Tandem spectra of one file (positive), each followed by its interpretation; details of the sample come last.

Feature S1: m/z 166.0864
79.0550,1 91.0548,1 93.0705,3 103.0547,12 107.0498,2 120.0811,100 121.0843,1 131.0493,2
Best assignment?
[M+H]+ of Phenylalanine (C9H11NO2); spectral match. NC(Cc1ccccc1)C(=O)O. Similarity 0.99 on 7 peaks. CE 27.5.
Fragment ions: m/z 131.0493 C9H7O+ (H2O + NH3 lost); m/z 120.0811 C8H10N+ (CH2O2 lost); m/z 107.0498 C7H7O+ (C2H5NO lost); m/z 103.0547 C8H7+ (CH5NO2 lost); m/z 93.0705 C7H9+ (C2H3NO2 lost); m/z 91.0548 C7H7+ (C2H5NO2 lost); m/z 79.0550 C6H7+ (C3H5NO2 lost)

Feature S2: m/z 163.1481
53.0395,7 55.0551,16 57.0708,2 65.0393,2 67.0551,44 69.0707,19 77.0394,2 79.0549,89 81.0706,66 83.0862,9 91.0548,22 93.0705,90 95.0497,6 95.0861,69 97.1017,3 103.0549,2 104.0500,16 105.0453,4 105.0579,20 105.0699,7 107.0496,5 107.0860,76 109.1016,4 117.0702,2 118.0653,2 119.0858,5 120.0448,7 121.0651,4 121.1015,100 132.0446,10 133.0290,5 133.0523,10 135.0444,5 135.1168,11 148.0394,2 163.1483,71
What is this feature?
Ion formula C12H19+; adduct and structure open. (p = 1.00). CE 27.5.
Fragment ions: m/z 163.1483 C12H19+ (precursor); m/z 135.1168 C10H15+ (C2H4 lost); m/z 121.1015 C9H13+ (C3H6 lost); m/z 119.0858 C9H11+ (C3H8 lost); m/z 107.0860 C8H11+ (C4H8 lost); m/z 105.0699 C8H9+ (C4H10 lost); m/z 95.0861 C7H11+ (C5H8 lost); m/z 93.0705 C7H9+ (C5H10 lost); m/z 91.0548 C7H7+ (C5H12 lost); m/z 83.0862 C6H11+ (C6H8 lost); m/z 81.0706 C6H9+ (C6H10 lost); m/z 79.0549 C6H7+ (C6H12 lost); m/z 69.0707 C5H9+ (C7H10 lost); m/z 67.0551 C5H7+ (C7H12 lost); m/z 55.0551 C4H7+; m/z 53.0395 C4H5+

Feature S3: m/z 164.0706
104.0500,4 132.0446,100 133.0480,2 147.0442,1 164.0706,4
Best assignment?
Likely formula C9H9NO2 ([M+H]+, ion C9H10NO2+). (p = 0.90). CE 27.5.
Fragment ions: m/z 164.0706 C9H10NO2+ (precursor); m/z 132.0446 C8H6NO+ (CH4O lost)

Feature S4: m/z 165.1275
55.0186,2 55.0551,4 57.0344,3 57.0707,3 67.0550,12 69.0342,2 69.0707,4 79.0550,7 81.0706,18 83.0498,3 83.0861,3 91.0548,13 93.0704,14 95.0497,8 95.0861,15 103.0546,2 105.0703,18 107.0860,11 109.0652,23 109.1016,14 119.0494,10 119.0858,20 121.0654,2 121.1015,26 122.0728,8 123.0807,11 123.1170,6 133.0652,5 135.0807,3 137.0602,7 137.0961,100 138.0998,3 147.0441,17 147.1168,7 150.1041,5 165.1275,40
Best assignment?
Ion formula C11H17O+; adduct and structure open. (p = 1.00). CE 27.5.
Fragment ions: m/z 165.1275 C11H17O+ (precursor); m/z 147.1168 C11H15+ (H2O lost); m/z 137.0961 C9H13O+ (C2H4 lost); m/z 123.1170 C9H15+ (C2H2O lost); m/z 123.0807 C8H11O+ (C3H6 lost); m/z 121.1015 C9H13+ (C2H4O lost); m/z 119.0858 C9H11+ (C2H6O lost); m/z 109.1016 C8H13+ (C3H4O lost); m/z 109.0652 C7H9O+ (C4H8 lost); m/z 107.0860 C8H11+ (C3H6O lost); m/z 105.0703 C8H9+ (C3H8O lost); m/z 95.0861 C7H11+ (C4H6O lost); m/z 95.0497 C6H7O+ (C5H10 lost); m/z 93.0704 C7H9+ (C4H8O lost); m/z 91.0548 C7H7+ (C4H10O lost); m/z 81.0706 C6H9+ (C5H8O lost); m/z 79.0550 C6H7+ (C5H10O lost); m/z 69.0707 C5H9+ (C6H8O lost); m/z 67.0550 C5H7+ (C6H10O lost)

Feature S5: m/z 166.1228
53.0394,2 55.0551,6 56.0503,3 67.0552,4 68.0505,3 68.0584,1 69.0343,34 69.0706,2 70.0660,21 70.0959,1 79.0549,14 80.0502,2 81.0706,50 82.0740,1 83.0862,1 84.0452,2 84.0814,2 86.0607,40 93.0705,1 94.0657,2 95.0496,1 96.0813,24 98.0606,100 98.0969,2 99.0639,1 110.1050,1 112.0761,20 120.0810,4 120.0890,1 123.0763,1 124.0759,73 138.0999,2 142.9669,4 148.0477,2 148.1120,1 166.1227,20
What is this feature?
Ion formula C10H16NO+; adduct and structure open. (p = 1.00). CE 27.5.
Fragment ions: m/z 166.1227 C10H16NO+ (precursor); m/z 124.0759 C7H10NO+ (C3H6 lost); m/z 120.0810 C8H10N+ (C2H6O lost); m/z 112.0761 C6H10NO+ (C4H6 lost); m/z 98.0606 C5H8NO+ (C5H8 lost); m/z 96.0813 C6H10N+ (C4H6O lost); m/z 86.0607 C4H8NO+ (C6H8 lost); m/z 81.0706 C6H9+ (C4H7NO lost); m/z 79.0549 C6H7+ (C4H9NO lost); m/z 70.0660 C4H8N+ (C6H8O lost); m/z 69.0343 C4H5O+ (C6H11N lost); m/z 55.0551 C4H7+

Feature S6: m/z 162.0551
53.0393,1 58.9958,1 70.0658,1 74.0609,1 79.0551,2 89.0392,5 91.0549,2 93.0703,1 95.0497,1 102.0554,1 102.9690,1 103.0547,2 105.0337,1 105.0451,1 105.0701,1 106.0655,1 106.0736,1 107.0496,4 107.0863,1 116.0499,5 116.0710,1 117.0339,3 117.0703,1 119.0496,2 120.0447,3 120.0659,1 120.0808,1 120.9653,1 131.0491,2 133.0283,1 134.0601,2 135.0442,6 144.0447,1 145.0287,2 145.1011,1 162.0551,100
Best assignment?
Likely formula C9H7NO2 ([M+H]+, ion C9H8NO2+). (p = 0.75). CE 27.5.
Fragment ions: m/z 162.0551 C9H8NO2+ (precursor); m/z 145.0287 C9H5O2+ (NH3 lost); m/z 144.0447 C9H6NO+ (H2O lost); m/z 135.0442 C8H7O2+ (HCN lost); m/z 134.0601 C8H8NO+ (CO lost); m/z 133.0283 C8H5O2+ (CH3N lost); m/z 120.0447 C7H6NO+ (C2H2O lost); m/z 119.0496 C8H7O+ (HNCO lost); m/z 117.0339 C8H5O+ (CH3NO lost); m/z 116.0499 C8H6N+ (CH2O2 lost); m/z 107.0496 C7H7O+ (C2HNO lost); m/z 106.0655 C7H8N+ (C2O2 lost); m/z 105.0337 C7H5O+ (C2H3NO lost); m/z 103.0547 C8H7+ (CHNO2 lost); m/z 95.0497 C6H7O+ (C3HNO lost); m/z 91.0549 C7H7+ (C2HNO2 lost); m/z 89.0392 C7H5+ (C2H3NO2 lost); m/z 79.0551 C6H7+ (C3HNO2 lost); m/z 53.0393 C4H5+

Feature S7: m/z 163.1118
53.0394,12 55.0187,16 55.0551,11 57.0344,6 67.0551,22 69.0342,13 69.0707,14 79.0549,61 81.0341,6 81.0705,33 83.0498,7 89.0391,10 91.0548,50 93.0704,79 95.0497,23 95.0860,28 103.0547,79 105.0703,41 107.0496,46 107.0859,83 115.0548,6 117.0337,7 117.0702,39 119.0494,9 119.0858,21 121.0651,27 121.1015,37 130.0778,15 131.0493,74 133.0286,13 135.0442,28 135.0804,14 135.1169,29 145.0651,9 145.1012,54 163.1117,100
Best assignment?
Ion formula C11H15O+; adduct and structure open. (p = 1.00). CE 27.5.
Fragment ions: m/z 163.1117 C11H15O+ (precursor); m/z 145.1012 C11H13+ (H2O lost); m/z 135.1169 C10H15+ (CO lost); m/z 135.0804 C9H11O+ (C2H4 lost); m/z 130.0778 C10H10+•; m/z 121.1015 C9H13+ (C2H2O lost); m/z 121.0651 C8H9O+ (C3H6 lost); m/z 119.0858 C9H11+ (C2H4O lost); m/z 119.0494 C8H7O+ (C3H8 lost); m/z 117.0702 C9H9+ (C2H6O lost); m/z 115.0548 C9H7+ (C2H8O lost); m/z 107.0859 C8H11+ (C3H4O lost); m/z 107.0496 C7H7O+ (C4H8 lost); m/z 105.0703 C8H9+ (C3H6O lost); m/z 103.0547 C8H7+ (C3H8O lost); m/z 95.0860 C7H11+ (C4H4O lost); m/z 95.0497 C6H7O+ (C5H8 lost); m/z 93.0704 C7H9+ (C4H6O lost); m/z 91.0548 C7H7+ (C4H8O lost); m/z 89.0391 C7H5+ (C4H10O lost); m/z 83.0498 C5H7O+ (C6H8 lost); m/z 81.0705 C6H9+ (C5H6O lost); m/z 81.0341 C5H5O+ (C6H10 lost); m/z 79.0549 C6H7+ (C5H8O lost); m/z 69.0707 C5H9+ (C6H6O lost); m/z 69.0342 C4H5O+ (C7H10 lost); m/z 67.0551 C5H7+ (C6H8O lost); m/z 57.0344 C3H5O+; m/z 55.0551 C4H7+; m/z 55.0187 C3H3O+; m/z 53.0394 C4H5+

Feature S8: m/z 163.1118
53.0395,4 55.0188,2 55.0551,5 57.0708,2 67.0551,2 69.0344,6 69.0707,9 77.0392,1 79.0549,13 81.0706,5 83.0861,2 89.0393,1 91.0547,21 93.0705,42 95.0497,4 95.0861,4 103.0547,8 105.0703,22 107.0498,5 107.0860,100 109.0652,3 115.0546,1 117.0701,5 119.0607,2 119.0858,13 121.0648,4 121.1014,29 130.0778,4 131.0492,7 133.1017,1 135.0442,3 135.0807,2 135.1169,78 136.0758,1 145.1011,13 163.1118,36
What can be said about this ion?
Ion formula C11H15O+; adduct and structure open. (p = 1.00). CE 27.5.
Fragment ions: m/z 163.1118 C11H15O+ (precursor); m/z 145.1011 C11H13+ (H2O lost); m/z 135.1169 C10H15+ (CO lost); m/z 121.1014 C9H13+ (C2H2O lost); m/z 121.0648 C8H9O+ (C3H6 lost); m/z 119.0858 C9H11+ (C2H4O lost); m/z 117.0701 C9H9+ (C2H6O lost); m/z 107.0860 C8H11+ (C3H4O lost); m/z 107.0498 C7H7O+ (C4H8 lost); m/z 105.0703 C8H9+ (C3H6O lost); m/z 103.0547 C8H7+ (C3H8O lost); m/z 95.0497 C6H7O+ (C5H8 lost); m/z 93.0705 C7H9+ (C4H6O lost); m/z 91.0547 C7H7+ (C4H8O lost); m/z 81.0706 C6H9+ (C5H6O lost); m/z 79.0549 C6H7+ (C5H8O lost); m/z 69.0707 C5H9+ (C6H6O lost); m/z 69.0344 C4H5O+ (C7H10 lost); m/z 55.0551 C4H7+

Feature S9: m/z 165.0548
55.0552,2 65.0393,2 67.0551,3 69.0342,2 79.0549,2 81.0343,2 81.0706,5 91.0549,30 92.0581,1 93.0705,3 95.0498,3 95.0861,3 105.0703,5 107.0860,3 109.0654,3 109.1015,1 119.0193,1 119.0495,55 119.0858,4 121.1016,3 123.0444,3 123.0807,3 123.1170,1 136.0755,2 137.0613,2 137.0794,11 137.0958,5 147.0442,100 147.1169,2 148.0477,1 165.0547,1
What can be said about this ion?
Level 2: p-coumaric acid | C9H8O3 | [M+H]+ | O=C(O)C=Cc1ccc(O)cc1 Could also be 3-hydroxycinnamic acid (O=C(O)C=Cc1cccc(O)c1). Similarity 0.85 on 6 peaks. CE 27.5.
Fragment ions: m/z 165.0547 C9H9O3+ (precursor); m/z 147.0442 C9H7O2+ (H2O lost); m/z 123.0444 C7H7O2+ (C2H2O lost); m/z 119.0495 C8H7O+ (CH2O2 lost); m/z 95.0498 C6H7O+ (C3H2O2 lost); m/z 91.0549 C7H7+ (C2H2O3 lost); m/z 65.0393 C5H5+

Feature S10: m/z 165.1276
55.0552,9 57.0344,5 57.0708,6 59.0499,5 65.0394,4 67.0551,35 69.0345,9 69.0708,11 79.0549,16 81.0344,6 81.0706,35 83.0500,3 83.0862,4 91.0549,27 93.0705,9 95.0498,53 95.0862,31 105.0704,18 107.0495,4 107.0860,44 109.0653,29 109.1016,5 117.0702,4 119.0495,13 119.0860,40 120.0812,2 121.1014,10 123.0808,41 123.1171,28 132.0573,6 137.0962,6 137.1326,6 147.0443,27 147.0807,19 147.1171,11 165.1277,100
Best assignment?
Ion formula C11H17O+; adduct and structure open. (p = 1.00). CE 27.5.
Fragment ions: m/z 165.1277 C11H17O+ (precursor); m/z 147.1171 C11H15+ (H2O lost); m/z 137.1326 C10H17+ (CO lost); m/z 137.0962 C9H13O+ (C2H4 lost); m/z 123.1171 C9H15+ (C2H2O lost); m/z 123.0808 C8H11O+ (C3H6 lost); m/z 121.1014 C9H13+ (C2H4O lost); m/z 119.0860 C9H11+ (C2H6O lost); m/z 117.0702 C9H9+ (C2H8O lost); m/z 109.1016 C8H13+ (C3H4O lost); m/z 109.0653 C7H9O+ (C4H8 lost); m/z 107.0860 C8H11+ (C3H6O lost); m/z 107.0495 C7H7O+ (C4H10 lost); m/z 105.0704 C8H9+ (C3H8O lost); m/z 95.0862 C7H11+ (C4H6O lost); m/z 95.0498 C6H7O+ (C5H10 lost); m/z 93.0705 C7H9+ (C4H8O lost); m/z 91.0549 C7H7+ (C4H10O lost); m/z 83.0862 C6H11+ (C5H6O lost); m/z 83.0500 C5H7O+ (C6H10 lost); m/z 81.0706 C6H9+ (C5H8O lost); m/z 81.0344 C5H5O+ (C6H12 lost); m/z 79.0549 C6H7+ (C5H10O lost); m/z 69.0708 C5H9+ (C6H8O lost); m/z 69.0345 C4H5O+ (C7H12 lost); m/z 67.0551 C5H7+ (C6H10O lost); m/z 65.0394 C5H5+; m/z 59.0499 C3H7O+; m/z 57.0708 C4H9+; m/z 57.0344 C3H5O+; m/z 55.0552 C4H7+

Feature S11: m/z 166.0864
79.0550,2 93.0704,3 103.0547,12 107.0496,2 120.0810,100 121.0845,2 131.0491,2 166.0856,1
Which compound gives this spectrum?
[M+H]+, C9H11NO2, NC(Cc1ccccc1)C(=O)O, Phenylalanine [level 2]. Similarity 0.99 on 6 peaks. CE 27.5.
Fragment ions: m/z 166.0856 C9H12NO2+ (precursor); m/z 131.0491 C9H7O+ (H2O + NH3 lost); m/z 120.0810 C8H10N+ (CH2O2 lost); m/z 107.0496 C7H7O+ (C2H5NO lost); m/z 103.0547 C8H7+ (CH5NO2 lost); m/z 93.0704 C7H9+ (C2H3NO2 lost); m/z 79.0550 C6H7+ (C3H5NO2 lost)

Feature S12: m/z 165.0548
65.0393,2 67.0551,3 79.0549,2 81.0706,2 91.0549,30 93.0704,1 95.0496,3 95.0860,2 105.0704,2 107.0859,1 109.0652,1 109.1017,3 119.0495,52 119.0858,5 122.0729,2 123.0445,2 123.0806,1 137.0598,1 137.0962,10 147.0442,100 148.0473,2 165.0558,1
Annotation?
Ion formula C9H9O3+; adduct and structure open. Likely class: Cinnamic acids and derivatives. (p = 1.00). CE 27.5.
Fragment ions: m/z 165.0558 C9H9O3+ (precursor); m/z 147.0442 C9H7O2+ (H2O lost); m/z 119.0495 C8H7O+ (CH2O2 lost); m/z 91.0549 C7H7+ (C2H2O3 lost)

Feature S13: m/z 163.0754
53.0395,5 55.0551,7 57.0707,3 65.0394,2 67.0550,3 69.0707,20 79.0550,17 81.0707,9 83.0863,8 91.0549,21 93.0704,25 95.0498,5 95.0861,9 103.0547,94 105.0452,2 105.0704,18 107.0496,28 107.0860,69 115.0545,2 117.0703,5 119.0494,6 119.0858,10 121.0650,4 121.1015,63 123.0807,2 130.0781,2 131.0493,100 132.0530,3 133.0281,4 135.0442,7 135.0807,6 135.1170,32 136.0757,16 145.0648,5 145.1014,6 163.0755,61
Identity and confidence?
Ion formula C10H11O2+; adduct and structure open. (p = 1.00). CE 27.5.
Fragment ions: m/z 163.0755 C10H11O2+ (precursor); m/z 145.0648 C10H9O+ (H2O lost); m/z 135.0807 C9H11O+ (CO lost); m/z 135.0442 C8H7O2+ (C2H4 lost); m/z 131.0493 C9H7O+ (CH4O lost); m/z 119.0858 C9H11+ (CO2 lost); m/z 119.0494 C8H7O+ (C2H4O lost); m/z 117.0703 C9H9+ (CH2O2 lost); m/z 107.0860 C8H11+ (C2O2 lost); m/z 107.0496 C7H7O+ (C3H4O lost); m/z 105.0704 C8H9+ (C2H2O2 lost); m/z 103.0547 C8H7+ (C2H4O2 lost); m/z 95.0498 C6H7O+ (C4H4O lost); m/z 93.0704 C7H9+ (C3H2O2 lost); m/z 91.0549 C7H7+ (C3H4O2 lost); m/z 81.0707 C6H9+ (C4H2O2 lost); m/z 79.0550 C6H7+ (C4H4O2 lost); m/z 55.0551 C4H7+; m/z 53.0395 C4H5+

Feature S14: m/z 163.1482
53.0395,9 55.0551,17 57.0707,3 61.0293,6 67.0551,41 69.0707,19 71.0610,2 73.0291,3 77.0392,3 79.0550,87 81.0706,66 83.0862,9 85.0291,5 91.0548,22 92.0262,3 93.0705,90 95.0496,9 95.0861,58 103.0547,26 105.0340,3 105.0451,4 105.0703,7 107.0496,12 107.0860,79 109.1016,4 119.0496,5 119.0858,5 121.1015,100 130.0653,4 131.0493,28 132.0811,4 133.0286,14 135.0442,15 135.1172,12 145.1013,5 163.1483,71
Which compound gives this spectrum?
Ion formula C12H19+; adduct and structure open. (p = 1.00). CE 27.5.
Fragment ions: m/z 163.1483 C12H19+ (precursor); m/z 135.1172 C10H15+ (C2H4 lost); m/z 121.1015 C9H13+ (C3H6 lost); m/z 119.0858 C9H11+ (C3H8 lost); m/z 109.1016 C8H13+ (C4H6 lost); m/z 107.0860 C8H11+ (C4H8 lost); m/z 105.0703 C8H9+ (C4H10 lost); m/z 95.0861 C7H11+ (C5H8 lost); m/z 93.0705 C7H9+ (C5H10 lost); m/z 91.0548 C7H7+ (C5H12 lost); m/z 83.0862 C6H11+ (C6H8 lost); m/z 81.0706 C6H9+ (C6H10 lost); m/z 79.0550 C6H7+ (C6H12 lost); m/z 69.0707 C5H9+ (C7H10 lost); m/z 67.0551 C5H7+ (C7H12 lost); m/z 55.0551 C4H7+; m/z 53.0395 C4H5+

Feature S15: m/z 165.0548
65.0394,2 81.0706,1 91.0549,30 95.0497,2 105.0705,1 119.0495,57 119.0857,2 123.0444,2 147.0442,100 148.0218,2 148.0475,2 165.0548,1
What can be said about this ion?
Putatively p-coumaric acid (C9H8O3, [M+H]+): O=C(O)C=Cc1ccc(O)cc1 Alternative with the same formula: 3-hydroxycinnamic acid (O=C(O)C=Cc1cccc(O)c1). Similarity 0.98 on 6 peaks. CE 27.5.
Fragment ions: m/z 165.0548 C9H9O3+ (precursor); m/z 147.0442 C9H7O2+ (H2O lost); m/z 123.0444 C7H7O2+ (C2H2O lost); m/z 119.0495 C8H7O+ (CH2O2 lost); m/z 95.0497 C6H7O+ (C3H2O2 lost); m/z 91.0549 C7H7+ (C2H2O3 lost); m/z 65.0394 C5H5+

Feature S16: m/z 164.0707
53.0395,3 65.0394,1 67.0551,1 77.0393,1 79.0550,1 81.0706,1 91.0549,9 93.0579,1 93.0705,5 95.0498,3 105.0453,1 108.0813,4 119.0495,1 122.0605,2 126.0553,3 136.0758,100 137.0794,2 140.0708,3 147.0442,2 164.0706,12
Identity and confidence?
Ion formula C9H10NO2+; adduct and structure open. (p = 0.99). CE 27.5.
Fragment ions: m/z 164.0706 C9H10NO2+ (precursor); m/z 136.0758 C8H10NO+ (CO lost); m/z 108.0813 C7H10N+ (C2O2 lost); m/z 93.0705 C7H9+ (C2HNO2 lost); m/z 91.0549 C7H7+ (C2H3NO2 lost)

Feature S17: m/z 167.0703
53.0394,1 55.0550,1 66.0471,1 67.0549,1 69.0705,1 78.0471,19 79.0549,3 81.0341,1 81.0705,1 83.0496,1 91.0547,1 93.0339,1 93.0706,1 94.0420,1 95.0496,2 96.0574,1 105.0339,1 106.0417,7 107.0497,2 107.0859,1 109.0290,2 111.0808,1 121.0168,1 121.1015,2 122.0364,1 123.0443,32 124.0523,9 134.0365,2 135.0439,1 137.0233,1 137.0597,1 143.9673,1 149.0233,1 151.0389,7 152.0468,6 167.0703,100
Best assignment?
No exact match. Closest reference: 4-Allylpyrocatechol, C=CCc1ccc(O)c(O)c1 ([M+H]+ 151.0754), shifted by +15.9949 (+O). 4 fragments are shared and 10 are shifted. Ion C9H11O3+, neutral C9H10O3. The link is tentative. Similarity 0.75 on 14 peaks. CE 27.5.
Fragment ions: m/z 167.0703 C9H11O3+ (precursor); m/z 152.0468 C8H8O3+•; m/z 151.0389 C8H7O3+ (CH4 lost); m/z 135.0439 C8H7O2+ (CH4O lost); m/z 124.0523 C7H8O2+•; m/z 123.0443 C7H7O2+ (C2H4O lost); m/z 107.0497 C7H7O+ (C2H4O2 lost); m/z 106.0417 C7H6O+•; m/z 105.0339 C7H5O+ (C2H6O2 lost); m/z 95.0496 C6H7O+ (C3H4O2 lost); m/z 91.0547 C7H7+ (C2H4O3 lost); m/z 83.0496 C5H7O+ (C4H4O2 lost); m/z 81.0341 C5H5O+ (C4H6O2 lost); m/z 79.0549 C6H7+ (C3H4O3 lost); m/z 67.0549 C5H7+

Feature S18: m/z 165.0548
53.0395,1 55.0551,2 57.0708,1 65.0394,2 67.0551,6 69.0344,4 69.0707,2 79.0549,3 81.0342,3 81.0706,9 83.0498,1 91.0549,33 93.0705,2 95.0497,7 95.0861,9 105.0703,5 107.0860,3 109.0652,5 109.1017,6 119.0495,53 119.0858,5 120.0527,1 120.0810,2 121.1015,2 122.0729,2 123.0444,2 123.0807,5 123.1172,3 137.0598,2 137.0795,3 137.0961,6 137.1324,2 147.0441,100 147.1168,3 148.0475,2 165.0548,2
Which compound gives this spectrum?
Ion formula C9H9O3+; adduct and structure open. (p = 1.00). CE 27.5.
Fragment ions: m/z 165.0548 C9H9O3+ (precursor); m/z 147.0441 C9H7O2+ (H2O lost); m/z 119.0495 C8H7O+ (CH2O2 lost); m/z 109.0652 C7H9O+ (C2O2 lost); m/z 95.0497 C6H7O+ (C3H2O2 lost); m/z 91.0549 C7H7+ (C2H2O3 lost); m/z 81.0706 C6H9+ (C3O3 lost); m/z 67.0551 C5H7+ (C4H2O3 lost)

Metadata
Study organism: Bletilla striata
Instrument: Q Exactive
Project: Reference metabolome of Bletilla striata, several tissues, redundant spectra removed
